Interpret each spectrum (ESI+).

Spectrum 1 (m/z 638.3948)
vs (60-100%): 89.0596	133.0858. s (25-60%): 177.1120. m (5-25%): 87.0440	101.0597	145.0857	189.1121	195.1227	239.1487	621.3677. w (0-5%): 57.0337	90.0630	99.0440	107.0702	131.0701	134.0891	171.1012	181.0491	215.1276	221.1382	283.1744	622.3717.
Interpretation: Level 3: related to the [M+NH4]+ ion of HO-PEG13-OH, OCCOCCOCCOCCOCCOCCOCCOCCOCCOCCOCCOCCOCCO, with +CH2O (+30.0106 Da). That gives C27H56O15 ([M+NH4]+). The scaffold is a hypothesis. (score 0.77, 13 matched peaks). Retention 3.2 min.
Peak formulas, by exact mass: m/z 221.1382 C10H21O5+ | m/z 177.1120 C8H17O4+ | m/z 133.0858 C6H13O3+ | m/z 89.0596 C4H9O2+ | m/z 87.0440 C4H7O2+

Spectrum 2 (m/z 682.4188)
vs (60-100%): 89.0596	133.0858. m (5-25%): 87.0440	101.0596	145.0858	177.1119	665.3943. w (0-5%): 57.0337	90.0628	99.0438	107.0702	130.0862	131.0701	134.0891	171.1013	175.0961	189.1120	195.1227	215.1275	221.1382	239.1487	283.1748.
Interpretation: Ion C29H64NO16+, likely [M+NH4]+ of C29H60O16; structure open. Confidence 0.80. Retention 3.3 min.
Possible structures for C29H60O16 [M+NH4]+ (probability): OCCOCCOCCOCCOCCOCCOCCOCC(O)COCCOCCOCCOCCOCCOCCO (in silico), p=0.12 | COC(O)COCCOCCOCCOCCOCCOCCOCCOCCOCCOCCOCCOCCOCCO, p=0.05 | OCCOCCOCCOCCOCCOCCOCC(O)CC(O)COCCOCCOCCOCCOCCOCCO (in silico), p=0.04 | other, p=0.79
Peak formulas, by exact mass: m/z 665.3943 C29H61O16+ (NH3 lost) | m/z 239.1487 C10H23O6+ | m/z 195.1227 C8H19O5+ | m/z 189.1120 C9H17O4+ | m/z 177.1119 C8H17O4+ | m/z 145.0858 C7H13O3+ | m/z 133.0858 C6H13O3+ | m/z 101.0596 C5H9O2+ | m/z 89.0596 C4H9O2+ | m/z 87.0440 C4H7O2+

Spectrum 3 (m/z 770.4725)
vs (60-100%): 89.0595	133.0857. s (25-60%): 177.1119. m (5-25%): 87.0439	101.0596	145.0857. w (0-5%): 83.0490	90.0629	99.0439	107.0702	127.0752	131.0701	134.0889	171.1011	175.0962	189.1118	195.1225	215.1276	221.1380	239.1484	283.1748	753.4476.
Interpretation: Ion C33H72NO18+, likely [M+NH4]+ of C33H68O18; structure open. Confidence 0.90. Retention 3.4 min.
Possible structures for C33H68O18 [M+NH4]+ (probability): OCCOCCOCCOCCOCCOCC(COCCOCCOCCOCCOCCO)OCCOCCOCCOCCOCCO, p=0.13 | other, p=0.87
Peak formulas, by exact mass: m/z 283.1748 C12H27O7+ | m/z 239.1484 C10H23O6+ | m/z 221.1380 C10H21O5+ | m/z 177.1119 C8H17O4+ | m/z 145.0857 C7H13O3+ | m/z 133.0857 C6H13O3+ | m/z 131.0701 C6H11O3+ | m/z 101.0596 C5H9O2+ | m/z 89.0595 C4H9O2+ | m/z 87.0439 C4H7O2+

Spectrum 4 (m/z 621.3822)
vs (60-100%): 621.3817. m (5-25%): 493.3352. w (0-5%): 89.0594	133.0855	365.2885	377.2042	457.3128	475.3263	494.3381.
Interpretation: Ion C30H54N4NaO8+, likely [M+Na]+ of C30H54N4O8; structure open. This ion alone may not settle the call. Confidence 0.91. Retention 3.6 min.
Peak formulas, by exact mass: m/z 621.3817 C30H54N4NaO8+ (precursor) | m/z 493.3352 C24H46N4NaO5+ (C6H8O3 lost) | m/z 457.3128 C23H46NaO7+ (C7H8N4O lost) | m/z 377.2042 C18H30N2NaO5+

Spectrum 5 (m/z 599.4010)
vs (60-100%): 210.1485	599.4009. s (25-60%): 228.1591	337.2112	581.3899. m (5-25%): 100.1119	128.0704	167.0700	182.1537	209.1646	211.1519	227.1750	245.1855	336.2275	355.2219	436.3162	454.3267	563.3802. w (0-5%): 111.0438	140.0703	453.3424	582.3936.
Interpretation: Ion C30H55N4O8+, likely [M+H]+ of C30H54N4O8; structure open. Confidence 0.97. Retention 3.6 min.
Possible structures for C30H54N4O8 [M+H]+ (probability): O=C(O)CCCCC(=O)NCCCCCCNC(=O)CCCCC(=O)NCCCCCCNC(=O)CCCCC(=O)O (in silico), p=0.10 | other, p=0.90
Peak formulas, by exact mass: m/z 599.4009 C30H55N4O8+ (precursor) | m/z 581.3899 C30H53N4O7+ (H2O lost) | m/z 563.3802 C30H51N4O6+ (2 H2O lost) | m/z 454.3267 C24H44N3O5+ (C6H11NO3 lost) | m/z 453.3424 C24H45N4O4+ (C6H10O4 lost) | m/z 436.3162 C24H42N3O4+ (C6H13NO4 lost) | m/z 355.2219 C18H31N2O5+ | m/z 337.2112 C18H29N2O4+ | m/z 336.2275 C18H30N3O3+ | m/z 245.1855 C12H25N2O3+ | m/z 228.1591 C12H22NO3+ | m/z 227.1750 C12H23N2O2+ | m/z 210.1485 C12H20NO2+ | m/z 209.1646 C12H21N2O+ | m/z 182.1537 C11H20NO+ | m/z 167.0700 C9H11O3+ | m/z 140.0703 C7H10NO2+ | m/z 128.0704 C6H10NO2+ | m/z 100.1119 C6H14N+

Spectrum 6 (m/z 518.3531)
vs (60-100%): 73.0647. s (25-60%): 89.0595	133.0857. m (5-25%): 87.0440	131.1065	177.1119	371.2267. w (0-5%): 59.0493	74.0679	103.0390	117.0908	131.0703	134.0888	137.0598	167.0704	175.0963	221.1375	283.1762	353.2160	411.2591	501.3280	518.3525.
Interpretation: Ion C23H52NO11+, likely [M+NH4]+ of C23H48O11; structure open. Class: Organooxygen compounds. Confidence 0.99. Retention 3.8 min.
Possible structures for C23H48O11 [M+NH4]+ (probability): COCC(C)OCC(C)OCCOCCOCCOCCOCCOCCOCCOCCO (in silico), p=0.12 | other, p=0.88
Peak formulas, by exact mass: m/z 518.3525 C23H52NO11+ (precursor) | m/z 371.2267 C16H35O9+ (C7H17NO2 lost) | m/z 177.1119 C8H17O4+ | m/z 133.0857 C6H13O3+ | m/z 131.1065 C7H15O2+ | m/z 89.0595 C4H9O2+ | m/z 87.0440 C4H7O2+ | m/z 73.0647 C4H9O+

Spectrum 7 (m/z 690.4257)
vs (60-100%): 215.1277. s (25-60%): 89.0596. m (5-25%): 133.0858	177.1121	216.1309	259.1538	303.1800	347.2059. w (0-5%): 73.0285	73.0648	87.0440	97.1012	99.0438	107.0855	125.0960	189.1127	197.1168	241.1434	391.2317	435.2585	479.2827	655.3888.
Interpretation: Ion C31H64NO15+, likely [M+NH4]+ of C31H60O15; structure open. Confidence 0.96. Retention 4.4 min.
Possible structures for C31H60O15 [M+NH4]+ (probability): O=C(O)CCCCCCCC(=O)OCCOCCOCCOCCOCCOCCOCCOCCOCCOCCOCCO (in silico), p=0.20 | other, p=0.80
Peak formulas, by exact mass: m/z 347.2059 C17H31O7+ | m/z 303.1800 C15H27O6+ | m/z 259.1538 C13H23O5+ | m/z 215.1277 C11H19O4+ | m/z 177.1121 C8H17O4+ | m/z 133.0858 C6H13O3+ | m/z 125.0960 C8H13O+ | m/z 89.0596 C4H9O2+ | m/z 87.0440 C4H7O2+

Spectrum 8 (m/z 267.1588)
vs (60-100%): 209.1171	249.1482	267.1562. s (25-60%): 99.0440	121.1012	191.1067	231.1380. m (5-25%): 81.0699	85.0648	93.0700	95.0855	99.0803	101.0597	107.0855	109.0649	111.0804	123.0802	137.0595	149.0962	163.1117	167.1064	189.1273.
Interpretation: Unknown. Retention 4.5 min.

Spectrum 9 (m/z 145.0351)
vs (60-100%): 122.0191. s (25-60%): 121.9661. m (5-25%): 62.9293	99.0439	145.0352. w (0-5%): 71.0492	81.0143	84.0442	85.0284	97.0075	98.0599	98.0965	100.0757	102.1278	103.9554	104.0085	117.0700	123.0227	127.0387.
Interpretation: Unknown. Retention 4.6 min.

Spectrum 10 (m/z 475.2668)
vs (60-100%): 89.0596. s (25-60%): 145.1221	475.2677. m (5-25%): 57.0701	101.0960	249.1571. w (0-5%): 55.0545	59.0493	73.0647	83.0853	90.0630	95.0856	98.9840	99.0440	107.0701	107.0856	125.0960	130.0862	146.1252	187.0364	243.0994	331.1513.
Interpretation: Ion formula C20H44O10P+; adduct and structure open. Confidence 0.96. Retention 5.1 min.
Peak formulas, by exact mass: m/z 475.2677 C20H44O10P+ (precursor) | m/z 145.1221 C8H17O2+ | m/z 101.0960 C6H13O+ | m/z 89.0596 C4H9O2+ | m/z 57.0701 C4H9+

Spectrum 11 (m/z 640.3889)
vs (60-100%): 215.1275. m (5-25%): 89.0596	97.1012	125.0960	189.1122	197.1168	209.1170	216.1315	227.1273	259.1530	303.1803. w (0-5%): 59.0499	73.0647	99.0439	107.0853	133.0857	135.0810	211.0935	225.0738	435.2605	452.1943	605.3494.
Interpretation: Ion C30H58NO13+, likely [M+NH4]+ of C30H54O13; structure open. Confidence 0.92. Retention 5.3 min.
Peak formulas, by exact mass: m/z 303.1803 C15H27O6+ | m/z 259.1530 C13H23O5+ | m/z 227.1273 C12H19O4+ | m/z 215.1275 C11H19O4+ | m/z 209.1170 C12H17O3+ | m/z 197.1168 C11H17O3+ | m/z 189.1122 C9H17O4+ | m/z 125.0960 C8H13O+ | m/z 107.0853 C8H11+ | m/z 97.1012 C7H13+ | m/z 89.0596 C4H9O2+

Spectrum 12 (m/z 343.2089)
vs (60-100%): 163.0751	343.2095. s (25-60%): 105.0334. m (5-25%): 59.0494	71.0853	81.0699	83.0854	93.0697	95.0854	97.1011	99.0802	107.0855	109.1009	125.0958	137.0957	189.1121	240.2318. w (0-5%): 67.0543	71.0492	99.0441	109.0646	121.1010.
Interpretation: Ion formula C16H32NaO6+; adduct and structure open. This ion alone may not settle the call. Confidence 0.95. Retention 5.4 min.
Peak formulas, by exact mass: m/z 343.2095 C16H32NaO6+ (precursor) | m/z 189.1121 C9H17O4+ (C7H15NaO2 lost) | m/z 163.0751 C10H11O2+ (C6H21NaO4 lost) | m/z 137.0957 C9H13O+ | m/z 125.0958 C8H13O+ | m/z 121.1010 C9H13+ | m/z 109.1009 C8H13+ | m/z 109.0646 C7H9O+ | m/z 107.0855 C8H11+ | m/z 105.0334 C7H5O+ | m/z 99.0802 C6H11O+ | m/z 99.0441 C5H7O2+ | m/z 97.1011 C7H13+ | m/z 95.0854 C7H11+ | m/z 93.0697 C7H9+ | m/z 83.0854 C6H11+ | m/z 81.0699 C6H9+ | m/z 71.0853 C5H11+ | m/z 71.0492 C4H7O+ | m/z 67.0543 C5H7+ | m/z 59.0494 C3H7O+

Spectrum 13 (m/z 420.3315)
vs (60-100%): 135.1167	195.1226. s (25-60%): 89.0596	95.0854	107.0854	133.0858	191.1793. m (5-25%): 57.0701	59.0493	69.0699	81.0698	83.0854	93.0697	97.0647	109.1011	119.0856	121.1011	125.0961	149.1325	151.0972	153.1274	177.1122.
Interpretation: Ion C22H46NO6+, likely [M+NH4]+ of C22H42O6; structure open. Confidence 0.91. Retention 5.8 min.
Peak formulas, by exact mass: m/z 195.1226 C8H19O5+ | m/z 191.1793 C14H23+ | m/z 153.1274 C10H17O+ | m/z 151.0972 C6H15O4+ | m/z 149.1325 C11H17+ | m/z 135.1167 C10H15+ | m/z 125.0961 C8H13O+ | m/z 121.1011 C9H13+ | m/z 119.0856 C9H11+ | m/z 109.1011 C8H13+ | m/z 107.0854 C8H11+ | m/z 97.0647 C6H9O+ | m/z 95.0854 C7H11+ | m/z 93.0697 C7H9+ | m/z 83.0854 C6H11+ | m/z 81.0698 C6H9+ | m/z 69.0699 C5H9+ | m/z 59.0493 C3H7O+ | m/z 57.0701 C4H9+

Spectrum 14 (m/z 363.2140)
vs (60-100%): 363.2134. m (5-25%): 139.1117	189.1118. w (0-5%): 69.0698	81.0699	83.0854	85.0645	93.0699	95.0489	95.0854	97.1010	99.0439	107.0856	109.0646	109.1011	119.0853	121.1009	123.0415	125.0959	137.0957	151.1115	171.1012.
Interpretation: Ion formula C19H32NaO5+; adduct and structure open. This ion alone may not settle the call. Confidence 0.91. Retention 5.9 min.
Peak formulas, by exact mass: m/z 363.2134 C19H32NaO5+ (precursor) | m/z 189.1118 C9H17O4+ (C10H15NaO lost) | m/z 171.1012 C9H15O3+ (C10H17NaO2 lost) | m/z 151.1115 C10H15O+ | m/z 139.1117 C9H15O+ | m/z 137.0957 C9H13O+ | m/z 125.0959 C8H13O+ | m/z 123.0415 C5H8NaO2+ | m/z 121.1009 C9H13+ | m/z 119.0853 C9H11+ | m/z 109.1011 C8H13+ | m/z 109.0646 C7H9O+ | m/z 107.0856 C8H11+ | m/z 99.0439 C5H7O2+ | m/z 97.1010 C7H13+ | m/z 95.0854 C7H11+ | m/z 95.0489 C6H7O+ | m/z 93.0699 C7H9+ | m/z 85.0645 C5H9O+ | m/z 83.0854 C6H11+ | m/z 81.0699 C6H9+ | m/z 69.0698 C5H9+

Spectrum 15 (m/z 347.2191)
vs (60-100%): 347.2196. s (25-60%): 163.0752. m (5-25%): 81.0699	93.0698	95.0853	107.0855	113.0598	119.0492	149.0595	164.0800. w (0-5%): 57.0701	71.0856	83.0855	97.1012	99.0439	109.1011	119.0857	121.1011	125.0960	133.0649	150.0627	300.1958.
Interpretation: Ion C19H32NaO4+, likely [M+Na]+ of C19H32O4; structure open. Confidence 0.91. Retention 6.3 min.
Peak formulas, by exact mass: m/z 347.2196 C19H32NaO4+ (precursor) | m/z 163.0752 C10H11O2+ (C9H21NaO2 lost) | m/z 149.0595 C9H9O2+ (C10H23NaO2 lost) | m/z 133.0649 C9H9O+ | m/z 125.0960 C8H13O+ | m/z 121.1011 C9H13+ | m/z 119.0857 C9H11+ | m/z 119.0492 C8H7O+ | m/z 113.0598 C6H9O2+ | m/z 109.1011 C8H13+ | m/z 107.0855 C8H11+ | m/z 99.0439 C5H7O2+ | m/z 97.1012 C7H13+ | m/z 95.0853 C7H11+ | m/z 93.0698 C7H9+ | m/z 83.0855 C6H11+ | m/z 81.0699 C6H9+ | m/z 71.0856 C5H11+ | m/z 57.0701 C4H9+

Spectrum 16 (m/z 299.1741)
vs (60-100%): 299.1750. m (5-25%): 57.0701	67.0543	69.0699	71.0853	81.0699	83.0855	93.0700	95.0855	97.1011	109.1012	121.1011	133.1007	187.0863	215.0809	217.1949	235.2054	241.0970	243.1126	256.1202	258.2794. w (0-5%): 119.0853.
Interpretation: Ion formula C18H23N2O2+; adduct and structure open. Confidence 1.00. Retention 6.4 min.
Peak formulas, by exact mass: m/z 299.1750 C18H23N2O2+ (precursor) | m/z 256.1202 C15H16N2O2+• | m/z 243.1126 C14H15N2O2+ (C4H8 lost) | m/z 241.0970 C14H13N2O2+ (C4H10 lost) | m/z 215.0809 C12H11N2O2+ (C6H12 lost) | m/z 187.0863 C11H11N2O+ (C7H12O lost) | m/z 133.1007 C10H13+ (C8H10N2O2 lost) | m/z 121.1011 C9H13+ (C9H10N2O2 lost) | m/z 119.0853 C9H11+ (C9H12N2O2 lost) | m/z 109.1012 C8H13+ (C10H10N2O2 lost) | m/z 97.1011 C7H13+ | m/z 95.0855 C7H11+ | m/z 93.0700 C7H9+ | m/z 83.0855 C6H11+ | m/z 81.0699 C6H9+ | m/z 71.0853 C5H11+ | m/z 69.0699 C5H9+ | m/z 67.0543 C5H7+ | m/z 57.0701 C4H9+

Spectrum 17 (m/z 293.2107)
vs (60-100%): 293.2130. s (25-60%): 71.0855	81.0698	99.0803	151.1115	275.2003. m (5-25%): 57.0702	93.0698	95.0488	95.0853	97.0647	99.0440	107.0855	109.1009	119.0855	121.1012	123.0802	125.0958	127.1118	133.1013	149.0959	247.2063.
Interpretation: No annotation. Retention 6.5 min.

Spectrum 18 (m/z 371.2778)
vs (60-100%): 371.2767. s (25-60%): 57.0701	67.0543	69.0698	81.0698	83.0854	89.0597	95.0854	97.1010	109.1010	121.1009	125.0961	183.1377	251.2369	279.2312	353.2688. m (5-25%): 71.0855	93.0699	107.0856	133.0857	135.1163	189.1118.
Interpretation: Best ion formula, uncertain: C21H39O5+. Confidence 0.68. Retention 6.6 min.
Peak formulas, by exact mass: m/z 371.2767 C21H39O5+ (precursor) | m/z 353.2688 C21H37O4+ (H2O lost) | m/z 279.2312 C18H31O2+ (C3H8O3 lost) | m/z 251.2369 C17H31O+ (C4H8O4 lost) | m/z 189.1118 C9H17O4+ (C12H22O lost) | m/z 183.1377 C11H19O2+ (C10H20O3 lost) | m/z 135.1163 C10H15+ | m/z 125.0961 C8H13O+ | m/z 121.1009 C9H13+ | m/z 109.1010 C8H13+ | m/z 107.0856 C8H11+ | m/z 97.1010 C7H13+ | m/z 95.0854 C7H11+ | m/z 93.0699 C7H9+ | m/z 83.0854 C6H11+ | m/z 81.0698 C6H9+ | m/z 71.0855 C5H11+ | m/z 69.0698 C5H9+ | m/z 67.0543 C5H7+ | m/z 57.0701 C4H9+

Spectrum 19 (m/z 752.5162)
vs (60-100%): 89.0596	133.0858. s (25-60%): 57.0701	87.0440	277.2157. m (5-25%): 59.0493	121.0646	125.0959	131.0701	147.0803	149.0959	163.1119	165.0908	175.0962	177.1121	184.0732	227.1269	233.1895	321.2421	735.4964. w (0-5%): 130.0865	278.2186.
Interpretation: Ion C38H74NO13+, likely [M+NH4]+ of C38H70O13; structure open. Class: Benzene and substituted derivatives. Confidence 0.94. Retention 6.6 min.
Possible structures for C38H70O13 [M+NH4]+ (probability): CC(C)(C)CC(C)(C)c1ccc(OCCOCCOCCOCCOCCOCCOCCOCCOCCOCCOCCOCCO)cc1, p=0.48 | CCCCCCCCc1ccc(OCCOCCOCCOCCOCCOCCOCCOCCOCCOCCOCCOCCO)cc1, p=0.09 | other, p=0.43
Peak formulas, by exact mass: m/z 321.2421 C20H33O3+ | m/z 277.2157 C18H29O2+ | m/z 233.1895 C16H25O+ | m/z 227.1269 C12H19O4+ | m/z 184.0732 C9H12O4+• | m/z 177.1121 C8H17O4+ | m/z 175.0962 C8H15O4+ | m/z 165.0908 C10H13O2+ | m/z 163.1119 C11H15O+ | m/z 149.0959 C10H13O+ | m/z 147.0803 C10H11O+ | m/z 133.0858 C6H13O3+ | m/z 131.0701 C6H11O3+ | m/z 125.0959 C8H13O+ | m/z 121.0646 C8H9O+ | m/z 89.0596 C4H9O2+ | m/z 87.0440 C4H7O2+ | m/z 59.0493 C3H7O+ | m/z 57.0701 C4H9+

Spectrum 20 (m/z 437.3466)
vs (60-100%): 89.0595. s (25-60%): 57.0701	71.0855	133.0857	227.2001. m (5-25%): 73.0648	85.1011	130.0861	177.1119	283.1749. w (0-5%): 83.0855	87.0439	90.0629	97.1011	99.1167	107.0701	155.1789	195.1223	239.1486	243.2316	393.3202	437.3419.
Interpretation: Ion C23H49O7+, likely [M+H]+ of C23H48O7; structure open. Confidence 0.96. Retention 6.9 min.
Possible structures for C23H48O7 [M+H]+ (probability): CCCCCCCCCCCOCCOCCOCCOCCOCCOCCO, p=0.47 | other, p=0.53
Peak formulas, by exact mass: m/z 437.3419 C23H49O7+ (precursor) | m/z 283.1749 C12H27O7+ (C11H22 lost) | m/z 227.2001 C14H27O2+ | m/z 177.1119 C8H17O4+ | m/z 133.0857 C6H13O3+ | m/z 99.1167 C7H15+ | m/z 97.1011 C7H13+ | m/z 89.0595 C4H9O2+ | m/z 85.1011 C6H13+ | m/z 73.0648 C4H9O+ | m/z 71.0855 C5H11+ | m/z 57.0701 C4H9+

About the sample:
Source given for the study: built environment
Instrument: Q Exactive
Preparation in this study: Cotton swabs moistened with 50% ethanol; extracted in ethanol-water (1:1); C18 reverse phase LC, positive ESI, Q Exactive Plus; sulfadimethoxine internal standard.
Method: C18 positive ESI Q Exactive Plus
Extract: 50% ethanol
Setting: office building
Surface location: floor_addIfOfficeOrLab
Material: cloth surface swab
Title: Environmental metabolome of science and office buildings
Keywords: built environment
